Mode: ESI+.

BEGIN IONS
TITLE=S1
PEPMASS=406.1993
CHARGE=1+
70.0650 10 C4H8N+
86.0961 4 C5H12N+
210.0746 3
237.1221 8 C10H18N2NaO3+ (C8H11NO3 lost)
264.1143 4
307.1266 100 C13H20N2NaO5+ (C5H9NO lost)
308.1303 15
345.1566 5
406.1948 35 precursor
END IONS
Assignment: Likely formula C18H29N3O6 ([M+Na]+, ion C18H29N3NaO6+). Observed at 1357 s.

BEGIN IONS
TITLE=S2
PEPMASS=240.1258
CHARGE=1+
69.0700 5 C5H9+ (C7H9NO4 lost)
72.0808 5 C4H10N+ (C8H8O4 lost)
81.0334 5 C5H5O+ (C7H13NO3 lost)
83.0491 5 C5H7O+ (C7H11NO3 lost)
86.0966 3
93.0699 4 C7H9+ (C5H9NO4 lost)
105.0691 4
107.0497 5 C7H7O+ (C5H11NO3 lost)
109.0523 5
111.0439 16 C6H7O2+ (C6H11NO2 lost)
112.0470 3
119.0858 7 C9H11+ (C3H7NO4 lost)
138.0553 21 C7H8NO2+ (C5H10O2 lost)
141.0564 5
147.0809 11 C10H11O+ (C2H7NO3 lost)
152.0708 10 C8H10NO2+ (C4H8O2 lost)
165.0918 6 C10H13O2+ (C2H5NO2 lost)
180.1738 9
182.0967 3
194.1178 100 C11H16NO2+ (CH2O2 lost)
195.1217 6
238.1601 6
240.1244 15 precursor
END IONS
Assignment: Ion formula C12H18NO4+; adduct and structure open. Class: Carboxylic acids and derivatives. Observed at 1244 s.

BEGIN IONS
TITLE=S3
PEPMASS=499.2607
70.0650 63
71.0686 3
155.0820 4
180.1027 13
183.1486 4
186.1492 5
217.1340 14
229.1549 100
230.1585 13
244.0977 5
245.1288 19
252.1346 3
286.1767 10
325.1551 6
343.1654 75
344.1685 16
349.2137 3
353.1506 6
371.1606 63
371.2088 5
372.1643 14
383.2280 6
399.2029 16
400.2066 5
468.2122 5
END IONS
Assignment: Unassigned. Observed at 1337 s.

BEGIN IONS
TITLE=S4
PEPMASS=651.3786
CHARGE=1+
70.0650 10 C4H8N+
147.0770 4 C5H11N2O3+
227.1023 5 C10H15N2O4+
244.1293 100 C10H18N3O4+
245.1322 13
309.1810 29 C16H25N2O4+
310.1843 5
END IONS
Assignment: Ion formula C31H51N6O9+; adduct and structure open. Observed at 1382 s.

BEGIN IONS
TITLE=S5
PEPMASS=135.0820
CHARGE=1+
65.0382 12 C5H5+ (C4H6O lost)
67.0536 4 C5H7+ (C4H4O lost)
69.0332 55 C4H5O+ (C5H6 lost)
70.0735 5
77.0388 8 C6H5+ (C3H6O lost)
79.0175 3
79.0545 32 C6H7+ (C3H4O lost)
80.0574 3
81.0341 7 C5H5O+ (C4H6 lost)
89.0406 4
91.0541 100 C7H7+ (C2H4O lost)
92.0512 4
92.0621 33 C7H8+•
93.0711 4
94.0442 5
95.0481 5
105.0334 4 C7H5O+ (C2H6 lost)
105.0451 27
105.0704 9 C8H9+ (CH2O lost)
107.0495 49 C7H7O+ (C2H4 lost)
115.0528 7
119.0503 7
120.0566 13 C8H8O+•
135.0800 8 precursor
END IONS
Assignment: Ion formula C9H11O+; adduct and structure open. Observed at 1352 s.

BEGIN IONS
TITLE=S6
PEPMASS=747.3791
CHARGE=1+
70.0650 22 C4H8N+
86.0964 7 C5H12N+
116.0708 5 C5H10NO2+
233.1288 100 C13H17N2O2+
234.1321 16
261.1237 60 C14H17N2O3+
262.1269 10
279.1345 7
346.2129 3
372.1923 12 C20H26N3O4+
376.1872 25 C19H26N3O5+
377.1905 6
441.2502 4
469.2452 16
470.2484 5
END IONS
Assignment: Likely formula C39H50N6O9 ([M+H]+, ion C39H51N6O9+). Class: Polypeptides. Observed at 1279 s.

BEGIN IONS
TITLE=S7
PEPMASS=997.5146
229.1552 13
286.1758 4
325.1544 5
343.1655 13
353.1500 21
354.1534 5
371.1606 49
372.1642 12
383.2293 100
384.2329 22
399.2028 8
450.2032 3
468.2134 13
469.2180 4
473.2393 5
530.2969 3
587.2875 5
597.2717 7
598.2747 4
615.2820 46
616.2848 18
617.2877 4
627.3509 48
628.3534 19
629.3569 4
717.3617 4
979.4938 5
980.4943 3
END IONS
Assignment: No confident match or formula. Observed at 1341 s.

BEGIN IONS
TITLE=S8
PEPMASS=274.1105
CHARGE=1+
70.0645 6 C4H8N+
72.0802 5 C4H10N+
91.0542 13 C7H7+ (C8H9NO4 lost)
95.0492 7 C6H7O+ (C9H9NO3 lost)
99.9866 8
103.0535 5 C8H7+ (C7H9NO4 lost)
107.0492 5 C7H7O+ (C8H9NO3 lost)
120.0803 4 C8H10N+ (C7H6O4 lost)
130.0651 9 C9H8N+ (C6H8O4 lost)
143.0869 4
144.0810 4 C10H10N+ (C5H6O4 lost)
170.0736 11 C12H10O+•
183.0803 20 C13H11O+ (C2H5NO3 lost)
184.0844 7
187.0611 4
201.0912 30 C13H13O2+ (C2H3NO2 lost)
202.0937 6
202.1223 16 C13H16NO+ (C2O3 lost)
210.0916 59 C14H12NO+ (CH2O2 + H2O lost)
211.0939 6
212.1064 19 C14H14NO+ (CH2O3 lost)
213.1061 6
228.1022 100 C14H14NO2+ (CH2O2 lost)
229.1049 13
230.1176 17 C14H16NO2+ (CO2 lost)
243.1127 4
255.1549 4
258.1117 6
END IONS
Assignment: Ion formula C15H16NO4+; adduct and structure open. Observed at 1295 s.

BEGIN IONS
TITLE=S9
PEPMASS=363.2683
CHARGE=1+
69.0693 3 C5H9+
70.0648 10 C4H8N+
75.0439 2 C3H7O2+
81.0702 2 C6H9+
84.0444 2 C4H6NO+
84.0802 2 C5H10N+
86.0960 7 C5H12N+
103.0386 2 C4H7O3+
136.1121 28 C9H14N+
137.1160 5
144.0814 1 C10H10N+
154.1624 2
178.1579 2
200.1647 31 C11H22NO2+ (C10H13NO lost)
201.1678 6
202.0861 2
204.1395 3 C13H18NO+ (C8H17NO2 lost)
221.1264 2
247.1224 2
250.1454 7
250.1797 2 C15H24NO2+ (C6H11NO lost)
299.0895 2
317.2598 21 C20H33N2O+ (CH2O2 lost)
318.2628 4
329.1917 2
331.1299 2
361.1915 2
363.2650 100 precursor
END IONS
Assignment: Ion formula C21H35N2O3+; adduct and structure open. Class: Carboxylic acids and derivatives. Observed at 1368 s.

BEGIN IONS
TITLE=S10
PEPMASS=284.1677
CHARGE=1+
222.0921 9 C15H12NO+ (C3H10O lost)
224.1078 4 C15H14NO+ (C3H8O lost)
236.1288 3
238.1597 7 C17H20N+ (CH2O2 lost)
266.1544 100 C18H20NO+ (H2O lost)
267.1575 17
282.2278 4
284.1648 16 precursor
END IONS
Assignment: Likely formula C18H21NO2 ([M+H]+, ion C18H22NO2+). Observed at 1327 s.

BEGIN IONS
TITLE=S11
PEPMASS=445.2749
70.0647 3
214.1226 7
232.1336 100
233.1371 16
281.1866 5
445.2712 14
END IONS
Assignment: Unknown. Observed at 1261 s.

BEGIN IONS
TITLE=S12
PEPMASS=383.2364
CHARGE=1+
70.0652 10 C4H8N+
86.0965 7 C5H12N+
120.0806 4 C8H10N+
136.0759 6 C8H10NO+
136.1127 7 C9H14N+
174.1284 13 C12H16N+
190.1224 12 C12H16NO+ (C11H15NO2 lost)
215.1384 4
220.1335 100 C13H18NO2+ (C10H13NO lost)
221.1373 18
239.2150 4
252.1747 6 C18H22N+ (C5H9NO3 lost)
286.1334 5
287.1364 5
335.2513 3
337.2281 6 C22H29N2O+ (CH2O2 lost)
338.2307 3
383.2335 45 precursor
END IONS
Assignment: Likely formula C23H30N2O3 ([M+H]+, ion C23H31N2O3+). Class: Carboxylic acids and derivatives. Observed at 1337 s.

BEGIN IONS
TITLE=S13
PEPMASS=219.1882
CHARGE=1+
69.0702 1 C5H9+ (C9H14N2 lost)
72.0821 1
84.0099 1
84.0814 1 C5H10N+ (C9H13N lost)
87.0438 1
95.0608 1 C5H7N2+ (C9H16 lost)
108.0878 1
109.0760 3 C6H9N2+ (C8H14 lost)
112.1189 1
119.0607 1
121.0760 1
122.0839 1
123.0914 1 C7H11N2+ (C7H12 lost)
135.0917 3 C8H11N2+ (C6H12 lost)
136.1199 1
147.0915 19 C9H11N2+ (C5H12 lost)
148.0970 2
153.1459 1
161.1079 1 C10H13N2+ (C4H10 lost)
162.1158 1
163.1236 1 C10H15N2+ (C4H8 lost)
175.1222 1 C11H15N2+ (C3H8 lost)
177.1392 1 C11H17N2+ (C3H6 lost)
187.0853 1
189.1393 2 C12H17N2+ (C2H6 lost)
190.1466 2 C12H18N2+•
191.1548 2 C12H19N2+ (C2H4 lost)
219.1859 100 precursor
END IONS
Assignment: Likely formula C14H22N2 ([M+H]+, ion C14H23N2+). Observed at 1261 s.

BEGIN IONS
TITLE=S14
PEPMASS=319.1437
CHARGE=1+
178.0612 10 C8H8N3O2+ (C7H11NO2 lost)
187.0616 4
188.0458 14 C9H6N3O2+ (C6H13NO2 lost)
205.0724 100 C9H9N4O2+ (C6H10O2 lost)
206.0564 32 C9H8N3O3+ (C6H11NO lost)
206.0754 13
207.0596 4
255.1241 11 C14H15N4O+ (CH2O2 + H2O lost)
273.1349 34 C14H17N4O2+ (CH2O2 lost)
274.1378 6
275.1188 4
END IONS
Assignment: Likely formula C15H18N4O4 ([M+H]+, ion C15H19N4O4+). Class: Carboxylic acids and derivatives. Observed at 1298 s.
Ranked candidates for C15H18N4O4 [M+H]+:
- CCC(C)C(NC(=O)c1ccc2nc(C)[nH]c(=O)c2n1)C(=O)O (in silico) (15%)
- none of these (85%)

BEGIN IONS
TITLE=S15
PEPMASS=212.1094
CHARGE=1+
70.0653 48 C4H8N+ (C10H6O lost)
72.0443 5 C3H6NO+ (C11H8 lost)
72.0805 8
84.9604 15
86.0963 36
88.0751 4
93.0693 4 C7H9+ (C7H5NO lost)
98.0599 15 C5H8NO+ (C9H6 lost)
114.0915 7
130.0652 25 C9H8N+ (C5H6O lost)
138.1269 6
140.1443 7
143.0743 5
154.0731 7
155.0741 11 C11H9N+•
168.0809 14 C12H10N+ (C2H4O lost)
173.0731 4
182.0969 5 C13H12N+ (CH2O lost)
183.0681 38 C12H9NO+•
183.1497 11
184.0717 14
184.1123 100 C13H14N+ (CO lost)
185.0702 12
185.1147 7
187.1221 7
194.0966 8 C14H12N+ (H2O lost)
196.0743 9
212.1073 89 precursor
END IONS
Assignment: Ion formula C14H14NO+; adduct and structure open. Observed at 1391 s.
Ranked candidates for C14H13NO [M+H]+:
- 2-ethylidene-4,9-dihydro-3H-carbazol-1-one, CC=C1CCc2c([nH]c3ccccc23)C1=O (13%)
- 1-ethyl-9H-carbazol-2-ol, CCc1c(O)ccc2c1[nH]c1ccccc12 (4%)
- none of these (83%)

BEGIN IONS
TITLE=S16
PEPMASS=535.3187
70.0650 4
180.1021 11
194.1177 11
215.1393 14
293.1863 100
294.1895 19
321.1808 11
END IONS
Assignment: No annotation. Observed at 1300 s.

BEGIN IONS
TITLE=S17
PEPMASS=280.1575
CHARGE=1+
71.0855 15 C5H11+
86.0960 3
91.0533 3
99.0806 6 C6H11O+ (C9H11NO3 lost)
119.0487 10 C8H7O+ (C7H15NO3 lost)
123.0440 19 C7H7O2+ (C8H15NO2 lost)
136.0758 100 C8H10NO+ (C7H12O3 lost)
137.0791 9
147.0455 12
165.0549 42 C9H9O3+ (C6H13NO lost)
182.0818 19 C9H12NO3+ (C6H10O lost)
183.0144 3
201.0457 10
219.0567 4
END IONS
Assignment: Ion formula C15H22NO4+; adduct and structure open. Class: Carboxylic acids and derivatives. Observed at 1320 s.

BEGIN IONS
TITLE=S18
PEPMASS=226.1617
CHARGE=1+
84.0804 1
86.0965 2 C5H12N+ (C11H8 lost)
91.0545 2 C7H7+ (C9H13N lost)
163.9400 1
180.0813 2
181.0890 1
181.0947 1
182.0966 2 C13H12N+ (C3H8 lost)
184.1131 1
196.1120 37 C14H14N+ (C2H6 lost)
197.1163 7
197.1629 1
211.1350 1
226.1592 100 precursor
END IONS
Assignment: Ion formula C16H20N+; adduct and structure open. Observed at 1336 s.

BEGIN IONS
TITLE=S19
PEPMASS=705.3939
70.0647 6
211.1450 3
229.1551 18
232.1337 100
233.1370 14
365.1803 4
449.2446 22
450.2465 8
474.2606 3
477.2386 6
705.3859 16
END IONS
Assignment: Unknown. Observed at 1304 s.

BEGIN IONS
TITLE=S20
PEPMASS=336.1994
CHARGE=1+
105.0699 71 C8H9+
106.0735 6
186.1278 3 C13H16N+ (C9H10O2 lost)
214.1229 19 C14H16NO+ (C8H10O lost)
215.1286 4
216.1384 3
232.1337 26 C14H18NO2+ (C8H8 lost)
233.1370 3
245.1412 6
278.1917 2
306.1860 12 C21H24NO+ (CH2O lost)
307.1888 3
336.1962 100 precursor
END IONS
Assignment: Ion formula C22H26NO2+; adduct and structure open. Observed at 1282 s.

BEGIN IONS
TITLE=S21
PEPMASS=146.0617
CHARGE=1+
91.0544 67 C7H7+ (C2HNO lost)
92.0575 7
117.0575 16 C8H7N+•
118.0653 100 C8H8N+ (CO lost)
119.0686 9
END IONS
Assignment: Ion formula C9H8NO+; adduct and structure open. Observed at 1269 s.

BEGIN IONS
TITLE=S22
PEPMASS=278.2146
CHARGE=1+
86.0965 1 C5H12N+ (C12H16O2 lost)
99.9867 1
120.0821 1
178.1592 22 C12H20N+ (C5H8O2 lost)
179.1629 3
201.0470 2
213.9225 1
219.0573 2
235.1555 1
236.1652 1
249.1735 1
278.2120 100 precursor
END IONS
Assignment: Ion formula C17H28NO2+; adduct and structure open. Observed at 1328 s.

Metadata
Mass spectrometer: maXis
Preparation in this study: Cultures grown in DMBgly, KsB, MM9 or R4 media; extracts analysed by LC-MS/MS on a maXis qTOF.
Run type: medium control
Medium: MM9
Study: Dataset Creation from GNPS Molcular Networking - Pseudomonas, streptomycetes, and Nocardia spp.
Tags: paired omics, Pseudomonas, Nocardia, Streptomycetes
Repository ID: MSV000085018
